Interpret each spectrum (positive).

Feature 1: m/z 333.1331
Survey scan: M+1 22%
60.044  34 | 123.044  100 C7H7O2+ | 137.060  7 C8H9O2+ | 182.058  16 C9H10O4+• | 191.070  28 C11H11O3+ | 197.081  53 C10H13O4+ | 223.097  23 C12H15O4+ | 271.056  7 | 291.145  17 | 302.125  7 | 314.270  17 | 316.053  28 | 317.059  23 | 318.065  8
ID: C18H21O6+; most likely C18H20O6 as [M+H]+. No structure assigned. Likely class: Isoflavonoids. Confidence 0.94. RT 3.6 min. CE 30.
Candidates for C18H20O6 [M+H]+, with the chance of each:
- 9% 5'-Hydroxy-3'-methoxysativan, COc1c(O)cc(C2COc3cc(O)ccc3C2)c(OC)c1OC
- 8% Lonchocarpan, COc1cc(O)c(OC)c(OC)c1C1COc2cc(O)ccc2C1
- 6% COc1cc(C2COc3cc(O)ccc3C2)c(O)c(OC)c1OC
- 4% COc1cc(O)c(C2COc3cc(O)ccc3C2)c(OC)c1OC (in silico)
- 73% not listed

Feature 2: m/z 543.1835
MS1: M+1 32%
291.197  1 | 307.115  1 C14H20NaO6+ | 543.184  100 precursor
ID: The ion is C26H32NaO11+. Confidence 0.95. RT 3.6 min. CE 30.

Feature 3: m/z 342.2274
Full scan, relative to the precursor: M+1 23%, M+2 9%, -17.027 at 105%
71.086  4 | 81.070  5 C6H9+ | 86.060  8 C4H8NO+ | 95.086  4 C7H11+ | 98.097  4 C6H12N+ | 109.101  4 C8H13+ | 116.107  10 C6H14NO+ | 143.107  5 C8H15O2+ | 208.133  6 C12H18NO2+ | 214.180  8 C12H24NO2+ | 226.144  31 C12H20NO3+ | 244.155  100 C12H22NO4+ (C6H10O lost) | 245.158  6 | 324.218  4
ID: Tentative composition C18H32NO5+. Confidence 0.82. RT 3.6 min. CE 30.

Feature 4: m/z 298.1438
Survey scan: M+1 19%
105.070  12 C8H9+ | 145.029  17 C9H5O2+ | 177.055  100 C10H9O3+ | 178.058  5 | 298.143  55 precursor
ID: The ion is C18H20NO3+. Likely class: Cinnamic acids and derivatives. Confidence 1.00. RT 3.6 min. CE 30.

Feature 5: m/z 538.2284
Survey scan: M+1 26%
97.028  100 C5H5O2+ | 98.032  3 | 105.033  4 | 219.065  3 | 237.076  5 C12H13O5+ | 287.056  2 | 494.351  5
ID: C26H36NO11+; most likely C26H32O11 as [M+NH4]+. No structure assigned. Likely class: Organooxygen compounds. Confidence 0.99. RT 3.6 min. CE 30.
Candidates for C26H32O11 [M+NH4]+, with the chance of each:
- 7% O=C(OCC1(O)COC(OC2C(OCCc3ccccc3)OC(CO)C(O)C2O)C1O)c1ccccc1 (in silico)
- 4% O=C(OCC1(O)COC(OCC2OC(OCCc3ccccc3)C(O)C(O)C2O)C1O)c1ccccc1 (in silico)
- 89% not listed

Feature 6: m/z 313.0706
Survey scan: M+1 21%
60.044  4 | 67.054  1 C5H7+ | 81.070  1 | 93.070  1 | 95.086  1 | 107.086  1 | 255.066  2 C15H11O4+ (C2H2O2 lost) | 257.082  1 | 277.215  1 | 283.060  5 C16H11O5+ (CH2O lost) | 294.246  1 | 298.048  2 C16H10O6+• | 313.071  100 precursor
ID: C17H13O6+; most likely C17H12O6 as [M+H]+. No structure assigned. Confidence 0.98. RT 3.7 min. CE 30.

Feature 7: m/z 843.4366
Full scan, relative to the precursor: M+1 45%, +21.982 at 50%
95.085  12 C7H11+ | 109.101  13 C8H13+ | 141.018  52 C6H5O4+ | 149.133  17 C11H17+ | 189.164  15 C14H21+ | 203.180  13 C15H23+ | 411.287  12 | 423.327  23 C29H43O2+ | 439.322  22 C29H43O3+ | 441.337  29 C29H45O3+ | 451.322  30 C30H43O3+ | 469.332  100 C30H45O4+ | 470.335  15 | 487.343  41 C30H47O5+
ID: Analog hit: Hexopyranose, 1-O-[(3beta,5xi,9xi)-3-(hexopyranuronosyloxy)-23,24-dihydroxy-28-oxoolean-12-en-28-yl]- | CC1(C)CCC2(C(=O)OC3OC(CO)C(O)C(O)C3O)CCC3(C)C(=CCC4C5(C)CCC(OC6OC(C(=O)O)C(O)C(O)C6O)C(CO)(CO)C5CCC43C)C2C1 | [M+H]+ | delta +15.9949 | +O. Likely C42H66O17, observed as [M+H]+. The link is tentative. RT 3.7 min. CE 30.

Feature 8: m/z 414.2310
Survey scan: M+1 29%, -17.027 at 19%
86.006  4 C3H4NS+ | 93.070  3 | 107.085  4 | 131.016  3 | 132.011  44 C4H6NO2S+ | 146.027  3 | 221.154  5 C14H21O2+ | 228.106  31 C11H18NO2S+ | 275.200  3 | 296.168  10 C16H26NO2S+ | 324.163  7 C17H26NO3S+ (C4H10O2 lost) | 342.174  100 C17H28NO4S+ (C4H8O lost) | 343.177  10 | 414.231  30 precursor
ID: C21H36NO5S+; most likely C21H35NO5S as [M+H]+. No structure assigned. Confidence 0.71. RT 3.7 min. CE 30.

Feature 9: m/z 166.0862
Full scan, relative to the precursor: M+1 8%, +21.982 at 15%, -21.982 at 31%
81.070  2 | 93.070  2 | 107.086  2 | 120.081  100 C8H10N+ (CH2O2 lost) | 121.084  3 | 121.101  3 | 131.049  3 | 147.117  3 | 149.060  2 | 149.097  2 | 166.086  15 precursor
ID: The ion is C9H12NO2+. Likely class: Carboxylic acids and derivatives. Confidence 1.00. RT 3.7 min. CE 30.

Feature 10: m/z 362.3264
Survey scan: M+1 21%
70.065  1 C4H8N+ | 88.076  1 | 102.091  1 | 132.102  2 C6H14NO2+ | 146.118  2 C7H16NO2+ | 256.264  10 C16H34NO+ | 257.267  1 | 300.290  25 C18H38NO2+ (C2H6O2 lost) | 301.293  3 | 344.317  1 | 362.327  100 precursor
ID: C20H44NO4+; most likely C20H43NO4 as [M+H]+. No structure assigned. Likely class: Organonitrogen compounds. Confidence 0.85. RT 3.7 min. CE 30.
Candidates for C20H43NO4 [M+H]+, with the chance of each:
- 36% CCCCCCCCCCCCN(CCOCCO)CCOCCO
- 64% not listed

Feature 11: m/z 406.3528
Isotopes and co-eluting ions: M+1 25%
70.065  2 C4H8N+ | 86.096  1 | 132.102  2 C6H14NO2+ | 140.107  5 C8H14NO+ | 146.118  2 C7H16NO2+ | 212.237  1 | 238.254  1 | 256.264  6 C16H34NO+ | 300.290  32 C18H38NO2+ | 301.294  3 | 344.316  15 C20H42NO3+ (C2H6O2 lost) | 345.319  2 | 388.341  1 | 406.353  100 precursor
ID: The ion is C22H48NO5+. Likely class: Organonitrogen compounds. Confidence 0.97. RT 3.7 min. CE 30.

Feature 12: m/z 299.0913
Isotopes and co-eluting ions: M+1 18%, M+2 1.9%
177.055  2 C10H9O3+ | 239.071  1 C15H11O3+ (C2H4O2 lost) | 243.102  1 C15H15O3+ (C2O2 lost) | 284.068  5 C16H12O5+• | 299.092  100 precursor
ID: C17H15O5+; most likely C17H14O5 as [M+H]+. No structure assigned. Confidence 0.98. RT 3.7 min. CE 30.

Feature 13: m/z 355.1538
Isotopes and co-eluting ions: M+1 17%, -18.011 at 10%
81.033  18 C5H5O+ | 95.049  12 C6H7O+ | 157.102  28 C12H13+ | 171.117  18 C13H15+ | 183.080  34 C13H11O+ | 185.097  12 C13H13O+ | 215.107  27 C14H15O2+ | 229.087  10 C14H13O3+ | 249.128  15 C18H17O+ | 277.121  17 | 295.130  17 | 309.148  14 C20H21O3+ (CH2O2 lost) | 323.128  70 C20H19O4+ (CH4O lost) | 355.157  100 precursor
ID: The ion is C21H23O5+. Confidence 0.98. RT 3.7 min. CE 30.

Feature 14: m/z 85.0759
41.039  4 C3H5+ (CH4N2 lost) | 42.034  100 C2H4N+ (C2H5N lost) | 43.037  6 | 43.054  8 C3H7+ (CH2N2 lost) | 44.050  6 C2H6N+ (C2H3N lost) | 59.049  2 | 85.076  7 precursor
ID: C4H9N2+; most likely C4H8N2 as [M+H]+. No structure assigned. Confidence 0.92. RT 3.8 min. CE 30.

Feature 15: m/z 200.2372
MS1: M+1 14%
57.070  10 C4H9+ | 71.086  6 C5H11+ | 81.070  1 | 85.101  2 C6H13+ | 95.086  1 | 117.070  1 | 119.085  1 | 131.086  2 | 143.086  1 | 145.101  3 | 157.101  2 | 158.973  1 | 159.117  2 | 200.237  100 precursor
ID: The ion is C13H30N+. Confidence 1.00. RT 3.8 min. CE 30.

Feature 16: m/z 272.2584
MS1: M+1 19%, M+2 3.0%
86.060  5 C4H8NO+ | 100.076  8 C5H10NO+ | 137.060  3 | 254.248  100 C16H32NO+ (H2O lost) | 255.252  10 | 272.259  60 precursor
ID: C16H34NO2+; most likely C16H33NO2 as [M+H]+. No structure assigned. Confidence 0.81. RT 3.8 min. CE 30.
Candidates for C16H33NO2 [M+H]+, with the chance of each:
- 11% CCCCCCCCCCCCN1CCOC(O)C1 (in silico)
- 89% not listed

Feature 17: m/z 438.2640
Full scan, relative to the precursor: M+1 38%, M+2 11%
95.086  2 C7H11+ | 103.054  2 C8H7+ | 107.049  2 C7H7O+ | 107.086  1 C8H11+ | 109.101  1 C8H13+ | 131.049  2 C9H7O+ | 144.066  2 C6H10NO3+ | 189.164  1 C14H21+ | 200.129  3 C10H18NO3+ | 272.201  3 C18H26NO+ | 290.212  5 C18H28NO2+ | 420.254  19 C27H34NO3+ (H2O lost) | 421.257  3 | 438.265  100 precursor
ID: Tentative composition C27H36NO4+. Confidence 0.50. RT 3.8 min. CE 30.

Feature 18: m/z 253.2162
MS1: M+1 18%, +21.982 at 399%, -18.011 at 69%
55.054  41 C4H7+ | 67.054  35 C5H7+ | 69.070  100 C5H9+ | 81.070  79 C6H9+ | 83.086  89 C6H11+ | 95.086  86 C7H11+ | 97.101  77 C7H13+ | 109.101  58 C8H13+ | 121.101  56 C9H13+ | 133.101  40 C10H13+ | 135.117  67 C10H15+ | 217.195  75 C16H25+ (2 H2O lost) | 235.206  58 C16H27O+ (H2O lost) | 253.216  64 precursor
ID: The ion is C16H29O2+. Likely class: Fatty Acyls. Confidence 1.00. RT 3.9 min. CE 30.

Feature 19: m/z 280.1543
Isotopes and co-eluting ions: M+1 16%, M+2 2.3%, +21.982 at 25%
69.070  14 C5H9+ | 81.070  11 C6H9+ | 83.086  7 C6H11+ | 86.096  100 C5H12N+ | 95.086  11 C7H11+ | 107.086  5 C8H11+ | 109.101  8 C8H13+ | 120.081  37 C8H10N+ | 121.065  5 C8H9O+ | 123.117  5 C9H15+ | 132.102  22 C6H14NO2+ | 166.087  13 C9H12NO2+ | 234.149  51 C14H20NO2+ (CH2O2 lost) | 280.155  7 precursor
ID: Level 3: related to the [M+H]+ ion of Phe-C6:0, CCCCCC(=O)NC(Cc1ccccc1)C(=O)O, with +O (+15.9949 Da). Likely C15H21NO4, observed as [M+H]+. Treat the relationship as a lead only. RT 3.9 min. CE 30.

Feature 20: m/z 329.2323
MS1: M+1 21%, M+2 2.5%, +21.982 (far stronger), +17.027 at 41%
69.070  38 C5H9+ | 72.081  50 | 81.070  55 C6H9+ | 83.086  90 C6H11+ | 93.070  33 C7H9+ | 95.085  49 C7H11+ | 109.101  38 C8H13+ | 111.080  70 C7H11O+ | 121.101  60 C9H13+ | 139.112  73 C9H15O+ | 185.117  51 C10H17O3+ | 203.128  100 C10H19O4+ | 275.201  49 C18H27O2+ (3 H2O lost) | 293.212  46 C18H29O3+ (2 H2O lost)
ID: The ion is C18H33O5+. Confidence 1.00. RT 3.9 min. CE 30.

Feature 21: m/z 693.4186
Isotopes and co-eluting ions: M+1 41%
77.048  3 | 141.052  3 | 199.021  2 | 499.376  21 C30H52NaO4+ | 500.379  4 | 517.386  100 C30H54NaO5+ | 518.390  19 | 693.419  64 precursor
ID: C36H62NaO11+; most likely C36H62O11 as [M+Na]+. No structure assigned. Confidence 0.94. RT 3.9 min. CE 30.

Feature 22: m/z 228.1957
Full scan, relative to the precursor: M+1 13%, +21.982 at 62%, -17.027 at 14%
55.054  17 C4H7+ | 67.054  31 C5H7+ | 69.070  21 C5H9+ | 81.070  44 C6H9+ | 83.086  48 C6H11+ | 95.086  100 C7H11+ | 97.101  30 C7H13+ | 109.101  64 C8H13+ | 119.086  14 C9H11+ | 133.101  19 C10H13+ (C3H13NO2 lost) | 175.148  63 C13H19+ (2 H2O + NH3 lost) | 193.159  33 C13H21O+ (H2O + NH3 lost) | 211.169  22 C13H23O2+ (NH3 lost) | 228.196  20 precursor
ID: The ion is C13H26NO2+. Likely class: Fatty Acyls. Confidence 1.00. RT 3.9 min. CE 30.

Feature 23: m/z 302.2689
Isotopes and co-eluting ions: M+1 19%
56.050  3 C3H6N+ | 60.044  100 C2H6NO+ | 67.054  3 C5H7+ | 69.070  3 C5H9+ | 81.070  5 C6H9+ | 83.085  2 C6H11+ | 93.070  2 C7H9+ | 95.086  5 C7H11+ | 109.101  3 C8H13+ | 121.101  2 C9H13+ | 248.237  2 C17H30N+ (3 H2O lost) | 266.248  19 C17H32NO+ (2 H2O lost) | 284.259  19 C17H34NO2+ (H2O lost) | 302.269  63 precursor
ID: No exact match. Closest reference: Cer 20:0;O3 ([M+H]+ 360.3108), shifted by -58.0419 (-C3H6O). Likely C17H35NO3, observed as [M+H]+. The formula is firmer than the structure. RT 3.9 min. CE 30.

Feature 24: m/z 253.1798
55.054  38 C4H7+ | 67.054  42 C5H7+ | 69.070  100 C5H9+ | 81.070  81 C6H9+ | 83.086  78 C6H11+ | 93.070  33 C7H9+ | 95.086  79 C7H11+ | 97.101  76 C7H13+ | 109.101  49 C8H13+ | 121.101  57 C9H13+ | 133.101  38 C10H13+ | 135.117  59 C10H15+ | 217.195  70 | 235.206  51
ID: The ion is C15H25O3+. Confidence 0.99. RT 3.9 min. CE 30.

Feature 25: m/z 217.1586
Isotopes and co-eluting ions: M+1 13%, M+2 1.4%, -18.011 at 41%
81.070  12 C6H9+ | 91.054  18 C7H7+ | 95.086  14 C7H11+ | 105.070  14 C8H9+ | 117.070  41 C9H9+ | 119.086  20 C9H11+ (C6H10O lost) | 121.101  11 C9H13+ (C6H8O lost) | 129.070  14 C10H9+ (C5H12O lost) | 131.086  37 C10H11+ (C5H10O lost) | 133.101  18 C10H13+ (C5H8O lost) | 143.086  20 C11H11+ (C4H10O lost) | 157.101  14 C12H13+ (C3H8O lost) | 199.148  28 C15H19+ (H2O lost) | 217.160  100 precursor
ID: The ion is C15H21O+. Confidence 1.00. RT 3.9 min. CE 30.

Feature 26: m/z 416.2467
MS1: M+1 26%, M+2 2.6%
67.054  10 C5H7+ | 81.070  13 C6H9+ | 93.070  18 C7H9+ | 95.086  19 C7H11+ | 109.101  10 C8H13+ | 121.101  17 C9H13+ | 122.027  63 C3H8NO2S+ | 127.058  17 C7H11S+ | 135.117  13 C10H15+ | 259.206  17 C18H27O+ | 277.217  100 C18H29O2+ | 295.227  13 C18H31O3+ | 399.358  13 | 416.246  31 precursor
ID: C21H38NO5S+; most likely C21H37NO5S as [M+H]+. No structure assigned. Confidence 0.93. RT 3.9 min. CE 30.

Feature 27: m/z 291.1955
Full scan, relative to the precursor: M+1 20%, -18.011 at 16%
57.034  42 | 81.070  34 C6H9+ | 93.070  19 C7H9+ | 95.086  24 C7H11+ | 107.086  19 C8H11+ | 109.065  20 C7H9O+ | 119.086  23 C9H11+ | 131.086  19 C10H11+ | 135.081  29 C9H11O+ | 145.101  27 C11H13+ | 147.081  28 C10H11O+ | 217.159  32 | 273.185  79 C18H25O2+ (H2O lost) | 291.195  100 precursor
ID: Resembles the [M+H-2H2O]+ spectrum of FA 18:2;O3 (m/z 293.2111); the precursor differs by -H2. That gives C18H27O3+. The link is tentative. RT 3.9 min. CE 30.

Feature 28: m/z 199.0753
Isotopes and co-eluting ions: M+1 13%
115.054  3 C9H7+ (C4H4O2 lost) | 128.062  8 C10H8+• | 129.070  7 C10H9+ (C3H2O2 lost) | 131.049  10 C9H7O+ (C4H4O lost) | 133.028  2 C8H5O2+ (C5H6 lost) | 143.086  13 C11H11+ (C2O2 lost) | 153.070  14 C12H9+ (CH2O2 lost) | 154.078  3 C12H10+• | 155.086  4 C12H11+ (CO2 lost) | 157.065  7 C11H9O+ (C2H2O lost) | 159.044  8 C10H7O2+ (C3H4 lost) | 171.081  9 C12H11O+ (CO lost) | 181.064  4 C13H9O+ (H2O lost) | 199.076  100 precursor
ID: The ion is C13H11O2+. Confidence 1.00. RT 3.9 min. CE 30.

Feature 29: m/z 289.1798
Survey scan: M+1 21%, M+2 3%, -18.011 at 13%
57.034  9 | 69.070  5 C5H9+ | 81.070  14 C6H9+ | 93.070  7 C7H9+ | 95.086  8 C7H11+ | 107.086  5 C8H11+ | 109.101  6 C8H13+ | 119.086  6 C9H11+ | 135.080  5 C9H11O+ | 147.081  5 C10H11O+ | 159.081  17 C11H11O+ | 233.154  9 | 271.170  18 C18H23O2+ (H2O lost) | 289.180  100 precursor
ID: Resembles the [M+H-2H2O]+ spectrum of FA 18:2;O3 (m/z 293.2111); the precursor differs by -H4. Ion formula C18H25O3+. The scaffold is a hypothesis. RT 3.9 min. CE 30.

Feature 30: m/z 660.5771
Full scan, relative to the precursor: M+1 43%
81.070  3 | 95.086  2 | 109.101  2 | 280.264  11 C18H34NO+ | 298.274  10 C18H36NO2+ | 316.285  100 C18H38NO3+ | 317.288  16 | 318.291  2 | 353.224  2 | 593.241  2
ID: Level 4: C38H78NO7+. RT 4.0 min. CE 30.

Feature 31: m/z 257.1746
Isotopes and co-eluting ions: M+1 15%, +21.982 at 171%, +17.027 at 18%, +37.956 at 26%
57.070  14 C4H9+ | 62.060  18 | 81.070  17 C6H9+ | 121.101  10 C9H13+ | 123.117  14 C9H15+ | 145.101  12 C11H13+ | 147.117  63 C11H15+ | 157.101  15 C12H13+ | 165.128  33 C11H17O+ (C3H8O3 lost) | 175.112  20 C12H15O+ (C2H10O3 lost) | 193.123  17 C12H17O2+ (C2H8O2 lost) | 211.132  15 C12H19O3+ (C2H6O lost) | 229.144  100 C12H21O4+ (C2H4 lost) | 240.269  16
ID: C14H25O4+; most likely C14H24O4 as [M+H]+. No structure assigned. Confidence 0.95. RT 4.0 min. CE 30.

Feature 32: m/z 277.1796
67.054  8 C5H7+ | 79.054  8 C6H7+ | 81.070  15 C6H9+ | 93.070  16 C7H9+ | 95.086  11 C7H11+ | 107.086  16 C8H11+ | 111.044  11 C6H7O2+ | 121.101  19 C9H13+ | 135.117  19 C10H15+ | 137.060  100 C8H9O2+ | 147.117  7 C11H15+ | 149.133  9 C11H17+ | 231.175  7 C16H23O+ (CH2O2 lost) | 277.179  11 precursor
ID: The ion is C17H25O3+. Confidence 1.00. RT 4.0 min. CE 30.

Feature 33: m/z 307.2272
67.054  22 C5H7+ | 69.070  23 C5H9+ | 81.070  47 C6H9+ | 83.049  24 C5H7O+ | 83.086  21 C6H11+ | 93.070  28 C7H9+ | 95.086  33 C7H11+ | 107.086  34 C8H11+ | 111.044  41 C6H7O2+ | 121.101  23 C9H13+ | 133.101  22 C10H13+ | 275.201  100 C18H27O2+ (CH4O lost) | 289.180  33 | 307.227  41 precursor
ID: The ion is C19H31O3+. Confidence 1.00. RT 4.0 min. CE 30.

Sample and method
Organism or sample type: Medicago sativa (alfalfa silage)
Instrument: Thermo Orbitrap Exploris 120
Study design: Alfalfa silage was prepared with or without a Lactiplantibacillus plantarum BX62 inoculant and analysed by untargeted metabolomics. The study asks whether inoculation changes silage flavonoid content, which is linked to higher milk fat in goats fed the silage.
Sample metadata: material: alfalfa silage; treatment: Lactiplantibacillus plantarum BX62 inoculation; method: positive mode; sample source: BX62 Silage; chromatography: Reversed phase; Phenomenex Kinetex HILIC (50 x 2.1 mm, 2.6 μm)
Data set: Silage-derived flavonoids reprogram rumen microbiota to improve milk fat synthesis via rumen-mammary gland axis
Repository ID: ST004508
